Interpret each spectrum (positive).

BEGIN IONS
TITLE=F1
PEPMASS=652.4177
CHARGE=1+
87.0450 8
89.0589 65 C4H9O2+
117.0909 4 C6H13O2+
133.0849 100
134.0892 13
175.0958 7 C8H15O4+
177.1103 48
221.1416 6
397.2411 5
635.3929 10
652.4108 15 C28H62NO15+ (precursor)
END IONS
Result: Formula C28H58O15, ion [M+NH4]+. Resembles HO-PEG14-OH (C(COCCOCCOCCOCCOCCOCCOCCOCCOCCOCCO)OCCOCCOCCO) but not peak for peak; possibly an isomer. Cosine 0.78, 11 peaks. RT 3.7 min.

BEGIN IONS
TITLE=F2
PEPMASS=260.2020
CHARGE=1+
91.0527 27 C7H7+ (C10H19NO lost)
92.0561 5
107.0483 5 C7H7O+ (C10H19N lost)
115.0533 5 C9H7+ (C8H19NO lost)
117.0669 4
121.0631 100 C8H9O+ (C9H17N lost)
122.0675 7
132.0547 7
145.0640 5 C10H9O+ (C7H17N lost)
147.0785 40 C10H11O+ (C7H15N lost)
148.0797 7
158.0711 16
159.0784 9 C11H11O+ (C6H15N lost)
162.0906 12 C10H12NO+ (C7H14 lost)
163.0955 4
173.0944 10 C12H13O+ (C5H13N lost)
177.1129 6
178.1204 5 C11H16NO+ (C6H10 lost)
END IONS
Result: Composition C17H26NO+; not identified further. Class: Phenol ethers. Estimated probability 0.99. RT 4.0 min.
Ranked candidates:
- COc1ccc(C(CN(C)C)C2=CCCCC2)cc1 as [M+H]+ 25%
- Venlafaxine, COc1ccc(C(CN(C)C)C2(O)CCCCC2)cc1 as [M+H-H2O]+ 8%
- not listed 67%

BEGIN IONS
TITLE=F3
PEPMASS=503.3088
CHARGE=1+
87.0407 9
89.0583 91 C4H9O2+ (*CCOCCO)
133.0843 100
134.0883 8
177.1094 12
208.0797 5
221.1349 5
298.1540 6
END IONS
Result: [M+H]+ of undecaethylene glycol (C22H46O12); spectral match. OCCOCCOCCOCCOCCOCCOCCOCCOCCOCCOCCO. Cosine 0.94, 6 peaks. RT 3.4 min.

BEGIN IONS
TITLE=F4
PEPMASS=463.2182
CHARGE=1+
117.0683 5 C9H9+
196.1094 15
224.1072 6
252.1364 100 C17H18NO+ (*CCC(C(=O)NC)(c1ccccc1)c1ccccc1)
253.1395 16
END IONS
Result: Best structure, with high confidence: desmethyl loperamide, CNC(=O)C(CCN1CCC(O)(c2ccc(Cl)cc2)CC1)(c1ccccc1)c1ccccc1 (C28H31ClN2O2, [M+H]+). Class: Benzene and substituted derivatives. Estimated probability 0.99. RT 5.1 min.
Ranked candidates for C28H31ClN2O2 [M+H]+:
- desmethyl loperamide, CNC(=O)C(CCN1CCC(O)(c2ccc(Cl)cc2)CC1)(c1ccccc1)c1ccccc1 99%
- not listed 1%

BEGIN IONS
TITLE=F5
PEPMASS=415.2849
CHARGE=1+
93.0698 3
95.0845 2 C7H11+
105.0670 4
107.0841 3 C8H11+
109.0982 4
119.0831 7
121.1004 10 C9H13+
131.0855 2
133.1019 4
135.1159 3 C10H15+
147.1176 3
159.1154 3 C12H15+
161.1303 3 C12H17+
163.1487 3
175.1467 5 C13H19+
186.1328 2
193.1235 4
195.1373 4 C12H19O2+
201.1598 3
211.1473 6 C16H19+
216.1846 3
221.1527 6
229.1548 4
229.1965 3
247.1690 4 C16H23O2+ (C8H17NaO2 lost)
261.1816 6
263.2002 4 C17H27O2+ (C7H13NaO2 lost)
275.1982 4 C18H27O2+ (C6H13NaO2 lost)
301.2155 2
339.2652 3
357.2785 28 C24H37O2+ (H3NaO2 lost)
358.2737 3
395.2274 7
396.2289 4
413.2407 4
415.2822 100 C24H40NaO4+ (precursor)
END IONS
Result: Level 3: C24H40O4 | [M+Na]+ | Deoxycholic acid or isomer | CC(CCC(=O)O)C1CCC2C3CCC4CC(O)CCC4(C)C3CC(O)C12C Could also be Isodeoxycholic acid (CC(CCC(=O)O)C1CCC2C3C(O)CC4CCCCC4(C)C3CC(O)C12C). Class: Steroids and steroid derivatives. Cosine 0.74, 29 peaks. RT 6.3 min.

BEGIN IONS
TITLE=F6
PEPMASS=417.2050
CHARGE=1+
72.0804 23 C4H10N+
123.0419 73 C7H7O2+
124.0454 5
165.0531 32 C9H9O3+
166.0598 5
236.1268 100 C13H18NO3+ (C9H11NO3 lost)
237.1293 23
253.1530 36 C13H21N2O3+ (C9H8O3 lost)
254.1571 4
END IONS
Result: Ion C22H29N2O6+, likely [M+H]+ of C22H28N2O6; structure open. Estimated probability 0.96. RT 3.5 min.
Ranked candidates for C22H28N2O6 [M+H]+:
- O=C(CCc1ccc(O)c(O)c1)NCCCCNC(=O)CCc1ccc(O)c(O)c1 (in silico) 21%
- O=C(CCc1ccc(O)cc1O)NCCCCNC(=O)CCc1ccc(O)cc1O 4%
- not listed 75%

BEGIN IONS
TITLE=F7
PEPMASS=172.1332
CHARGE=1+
65.0379 11 C5H5+ (C4H13NO2 lost)
67.0536 80 C5H7+ (C4H11NO2 lost)
68.0570 7
69.0703 4 C5H9+ (C4H9NO2 lost)
71.0493 5 C4H7O+ (C5H11NO lost)
77.0388 12 C6H5+ (C3H13NO2 lost)
79.0540 21 C6H7+ (C3H11NO2 lost)
80.0612 5
81.0693 14 C6H9+ (C3H9NO2 lost)
88.9510 4
90.9003 5
91.0527 85 C7H7+ (C2H11NO2 lost)
92.0567 8
93.0687 46 C7H9+ (C2H9NO2 lost)
94.0735 6
95.0486 7
95.0845 100 C7H11+ (C2H7NO2 lost)
96.0892 12
103.0516 4
105.0437 14
109.0989 13 C8H13+ (CH5NO2 lost)
117.0666 6
119.0834 11 C9H11+ (2 H2O + NH3 lost)
136.1108 12 C9H14N+ (2 H2O lost)
137.0970 16
138.1003 5
154.1208 10 C9H16NO+ (H2O lost)
END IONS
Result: C9H17NO2, [M+H]+: gabapentin or an isomer (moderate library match). NCC1(CC(=O)O)CCCCC1. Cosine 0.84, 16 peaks. RT 2.6 min.

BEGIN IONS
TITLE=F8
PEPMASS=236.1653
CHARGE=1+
77.0371 16 C6H5+ phenyl
79.0530 13 C6H7+ (C8H15NO2 lost)
81.0692 9 C6H9+ (C8H13NO2 lost)
91.0532 8 C7H7+ benzyl/tropylium
105.0682 18 C8H9+ (C6H13NO2 lost)
107.0478 100 C7H7O+ (C7H15NO lost)
117.0685 7 C9H9+ (C5H13NO2 lost)
121.0658 6
131.0480 6
131.0830 4 C10H11+ (C4H11NO2 lost)
133.0633 52 C9H9O+ (C5H13NO lost)
145.0636 21
159.0781 12 C11H11O+ (C3H11NO lost)
END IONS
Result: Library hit: NCC(c1ccc(O)cc1)C1(O)CCCCC1; C14H21NO2; [M+H]+. Compound class: Organooxygen compounds. RT 3.2 min.

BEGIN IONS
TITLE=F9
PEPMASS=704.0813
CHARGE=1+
80.0533 6
87.0426 9 C4H7O2+
89.0583 48 C4H9O2+
102.0651 15 C3H8N3O+
117.0898 10 C6H13O2+
124.0776 20
131.0671 7
133.0830 100
144.0739 25 C5H10N3O2+
146.0916 18 C5H12N3O2+
155.0969 18 C8H12FN2+
166.0872 36
168.1052 9
175.0958 9
177.1099 70
188.0995 29
199.1219 9
210.1138 22 C9H13FN5+
221.1350 21
232.1269 21 C9H18N3O4+
254.1392 14
265.1605 9
287.1724 5
309.1884 5
349.1823 5
644.0061 9 C18H15FN3O22+ (C2H8N2 lost)
702.0542 5
702.3853 8
END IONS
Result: Level 4: C20H22FN5O22 | [M+H]+. RT 4.6 min.

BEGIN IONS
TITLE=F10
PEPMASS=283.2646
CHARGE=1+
67.0539 35 C5H7+
69.0693 88 C5H9+
71.0838 24 C5H11+
77.0385 21 C6H5+
79.0529 50 C6H7+
81.0685 77 C6H9+
83.0488 14 C5H7O+
83.0846 81 C6H11+
84.0898 6
85.0999 12 C6H13+ (C12H22O2 lost)
91.0535 47 C7H7+ (C11H28O2 lost)
93.0690 100 C7H9+ (C11H26O2 lost)
94.0727 15
95.0846 84 C7H11+ (C11H24O2 lost)
96.0866 8
97.0637 69 C6H9O+ (C12H26O lost)
97.0998 32 C7H13+ (C11H22O2 lost)
105.0437 16
105.0691 10 C8H9+ (C10H26O2 lost)
107.0842 86 C8H11+ (C10H24O2 lost)
109.1000 53 C8H13+ (C10H22O2 lost)
111.0792 29 C7H11O+ (C11H24O lost)
111.1165 7 C8H15+ (C10H20O2 lost)
121.1004 39 C9H13+ (C9H22O2 lost)
123.1158 10 C9H15+ (C9H20O2 lost)
125.0931 16
135.1152 49 C10H15+ (C8H20O2 lost)
136.1192 5
137.1285 5
139.1091 11 C9H15O+ (C9H20O lost)
149.1294 14
153.1277 10
163.1437 10
167.1444 6
177.1600 7
191.1787 5
END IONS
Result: Composition C18H35O2+; not identified further. Estimated probability 1.00. RT 7.5 min.

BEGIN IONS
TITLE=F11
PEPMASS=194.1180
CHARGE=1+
77.0382 13 C6H5+ (C5H11NO2 lost)
91.0530 11 C7H7+ (C4H9NO2 lost)
104.0486 18 C7H6N+ (C4H10O2 lost)
105.0687 5 C8H9+ (C3H7NO2 lost)
107.0489 26 C7H7O+ (C4H9NO lost)
117.0565 5
118.0633 6 C8H8N+ (C3H8O2 lost)
128.0475 100 C9H6N+ (C2H10O2 lost)
129.0486 19
132.0441 21 C8H6NO+ (C3H10O lost)
135.0422 13 C8H7O2+ (C3H9N lost)
146.0586 24 C9H8NO+ (C2H8O lost)
END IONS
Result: Composition C11H16NO2+; not identified further. Estimated probability 0.99. RT 3.3 min.

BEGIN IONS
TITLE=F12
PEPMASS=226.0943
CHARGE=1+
110.0336 29 C4H4N3O+ (C4H8N2O2 lost)
135.0287 100 C5H3N4O+ (C3H9NO2 lost)
136.0312 5
152.0552 71 C5H6N5O+ protonated guanine
153.0396 15 C5H5N4O2+ (C3H7NO lost)
END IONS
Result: [M+H]+ of Acyclovir (C8H11N5O3); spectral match. Nc1nc(=O)c2ncn(COCCO)c2[nH]1. (Organoheterocyclic compounds > Imidazopyrimidines). RT 0.7 min.

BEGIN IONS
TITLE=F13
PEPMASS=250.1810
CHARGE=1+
77.0377 10 C6H5+ phenyl
79.0537 11 C6H7+ (C9H17NO2 lost)
91.0522 5 C7H7+ benzyl/tropylium
103.0511 5
105.0690 25 C8H9+ (C7H15NO2 lost)
107.0479 100 C7H7O+ (C8H17NO lost)
115.0523 6 C9H7+ (C6H17NO2 lost)
131.0487 5 C9H7O+ (C6H17NO lost)
133.0636 44 C9H9O+ (C6H15NO lost)
134.0633 6
144.0563 8
145.0641 11
159.0795 10
END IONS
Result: N,O-Didesvenlafaxine, C15H23NO2, [M+H]+, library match (level 2). SMILES CNCC(c1ccc(O)cc1)C1(O)CCCCC1. Compound class: Organooxygen compounds. RT 3.3 min.

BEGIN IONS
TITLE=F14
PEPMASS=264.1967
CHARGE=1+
58.0644 15 C3H8N+
77.0380 4 C6H5+ (C10H21NO2 lost)
79.0523 11 C6H7+ (C10H19NO2 lost)
81.0679 6 C6H9+ (C10H17NO2 lost)
105.0713 12
107.0480 100 C7H7O+ (C9H19NO lost)
108.0518 8
131.0466 4 C9H7O+ (C7H19NO lost)
133.0622 48 C9H9O+ (C7H17NO lost)
141.0675 5 C11H9+ (C5H17NO2 lost)
144.0551 4
145.0637 17 C10H9O+ (C6H17NO lost)
159.0775 15
164.1072 4
END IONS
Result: Level 3: C16H25NO2 | [M+H]+ | Desvenlafaxine or isomer | CN(C)CC(c1ccc(O)cc1)C1(O)CCCCC1. RT 3.3 min.

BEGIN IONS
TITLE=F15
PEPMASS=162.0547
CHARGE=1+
65.0379 11 C5H5+ (C4H3NO2 lost)
77.0371 12 C6H5+ (C3H3NO2 lost)
79.0572 6
89.0370 100 C7H5+ (C2H3NO2 lost)
90.0432 13
95.0468 10 C6H7O+ (C3HNO lost)
104.0502 8
105.0453 13
107.0492 10 C7H7O+ (C2HNO lost)
116.0477 57 C8H6N+ (CH2O2 lost)
117.0564 11
133.0522 14
134.0599 5 C8H8NO+ (CO lost)
144.0420 9 C9H6NO+ (H2O lost)
162.0513 9
END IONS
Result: Ion C9H8NO2+, likely [M+H]+ of C9H7NO2; structure open. Class: Quinolines and derivatives. Estimated probability 0.97. RT 2.9 min.
Ranked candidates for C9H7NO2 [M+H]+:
- 2,8-Quinolinediol, O=c1ccc2cccc(O)c2[nH]1 27%
- quinoline-2,6-diol, Oc1ccc2nc(O)ccc2c1 6%
- 5-hydroxy-1H-quinolin-2-one, O=c1ccc2c(O)cccc2[nH]1 4%
- not listed 63%

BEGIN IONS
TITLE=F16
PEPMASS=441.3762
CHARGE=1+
81.0692 43 C6H9+
91.0539 18 C7H7+
93.0690 29 C7H9+
95.0846 100 C7H11+
105.0694 32 C8H9+
107.0841 78 C8H11+
109.0998 80 C8H13+
111.0787 25 C7H11O+
119.0838 63 C9H11+
121.1000 93 C9H13+
123.1157 33 C9H15+
131.0843 18 C10H11+
133.0995 73 C10H13+
135.1147 76 C10H15+
137.1301 25 C10H17+
145.0982 26 C11H13+
147.1156 53 C11H15+
149.1311 56 C11H17+
159.1168 35 C12H15+
161.1317 78 C12H17+
162.1351 19
163.1460 57 C12H19+
173.1308 28 C13H17+
175.1466 52 C13H19+
177.1615 37 C13H21+
187.1461 32 C14H19+
189.1622 43 C14H21+
201.1620 46 C15H21+
203.1773 61 C15H23+
215.1778 52 C16H23+
217.1906 22
219.1731 22 C15H23O+
221.1893 19 C15H25O+
229.1940 78 C17H25+
233.1876 20 C16H25O+
423.3601 34 C30H47O+ (H2O lost)
END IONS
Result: Composition C30H49O2+; not identified further. Class: Prenol lipids. Estimated probability 1.00. RT 7.7 min.

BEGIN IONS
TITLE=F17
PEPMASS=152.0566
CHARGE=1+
80.0233 17 C3H2N3+ (C2H4N2O lost)
82.0387 7
93.0070 7 C4HN2O+ (CH5N3 lost)
107.0337 12
110.0335 29 C4H4N3O+ (CH2N2 lost)
135.0287 100 C5H3N4O+ (NH3 lost)
136.0319 6
152.0541 7 C5H6N5O+ (precursor)
END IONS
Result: Level 2: guanine | C5H5N5O | [M+H]+ | Nc1nc(=O)c2[nH]cnc2[nH]1 The spectrum does not separate it from Isoguanine (Nc1nc(=O)[nH]c2nc[nH]c12). Compound class: Organoheterocyclic compounds > Imidazopyrimidines. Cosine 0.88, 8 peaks. Possibly an in-source product of F12. RT 0.7 min.

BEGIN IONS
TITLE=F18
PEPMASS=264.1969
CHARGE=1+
79.0536 6 C6H7+ (C10H19NO2 lost)
81.0654 6
91.0519 27 C7H7+ benzyl/tropylium
105.0441 5
107.0474 5 C7H7O+ (*c1ccc(OC)cc1)
115.0516 5 C9H7+ (C7H19NO2 lost)
118.0712 5
121.0637 100 C8H9O+ (C8H17NO lost)
131.0466 4 C9H7O+ (C7H19NO lost)
132.0587 5
135.0786 8 C9H11O+ (C7H15NO lost)
141.0678 5 C11H9+ (C5H17NO2 lost)
144.0589 8
147.0794 52 C10H11O+ (C6H15NO lost)
149.0849 5
158.0683 5
159.0780 14
160.0864 8
161.0927 7
164.1036 7
173.0941 17
174.0962 10
187.1093 6
END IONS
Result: N-Desmethylvenlafaxine, C16H25NO2, [M+H]+, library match (level 2). SMILES CNCC(c1ccc(OC)cc1)C1(O)CCCCC1. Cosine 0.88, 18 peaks. RT 3.9 min.

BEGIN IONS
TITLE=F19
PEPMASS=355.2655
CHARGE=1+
79.0527 19 C6H7+
91.0523 27 C7H7+
93.0683 38 C7H9+
95.0837 38 C7H11+
105.0680 63 C8H9+
107.0842 96 C8H11+
109.0992 34 C8H13+
119.0844 100 C9H11+
121.0996 50 C9H13+
131.0836 62 C10H11+
133.1000 55 C10H13+
135.1143 29 C10H15+
143.0853 24 C11H11+
145.0994 46 C11H13+
147.1168 52 C11H15+
157.0992 22 C12H13+ (C12H22O2 lost)
159.1150 62 C12H15+ (C12H20O2 lost)
161.1317 26 C12H17+ (C12H18O2 lost)
169.0988 23 C13H13+ (C11H22O2 lost)
171.1160 35 C13H15+ (C11H20O2 lost)
173.1296 34 C13H17+ (C11H18O2 lost)
175.1474 21 C13H19+ (C11H16O2 lost)
183.1162 33 C14H15+ (C10H20O2 lost)
185.1310 62 C14H17+ (C10H18O2 lost)
187.1462 26 C14H19+ (C10H16O2 lost)
199.1456 42 C15H19+ (C9H16O2 lost)
201.1617 25 C15H21+ (C9H14O2 lost)
211.1480 28 C16H19+ (C8H16O2 lost)
213.1623 65 C16H21+ (C8H14O2 lost)
215.1779 37 C16H23+ (C8H12O2 lost)
239.1786 40 C18H23+ (C6H12O2 lost)
240.1820 22
245.1503 19 C16H21O2+ (C8H14 lost)
247.1691 28 C16H23O2+ (C8H12 lost)
254.2008 40
355.2610 82 C24H35O2+ (precursor)
END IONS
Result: Composition C24H35O2+; not identified further. Estimated probability 1.00. RT 5.5 min.

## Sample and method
Source: Homo sapiens
MS platform: maXis
Preparation in this study: Stool extracted overnight at 4 C in 70% methanol with sulfamethoxazole standard, diluted 1:4; Kinetex C18 UPLC, Bruker maxis qTOF, positive mode, data-dependent MS2.
Run details: clinical group: ulcerative colitis; material: feces
Study: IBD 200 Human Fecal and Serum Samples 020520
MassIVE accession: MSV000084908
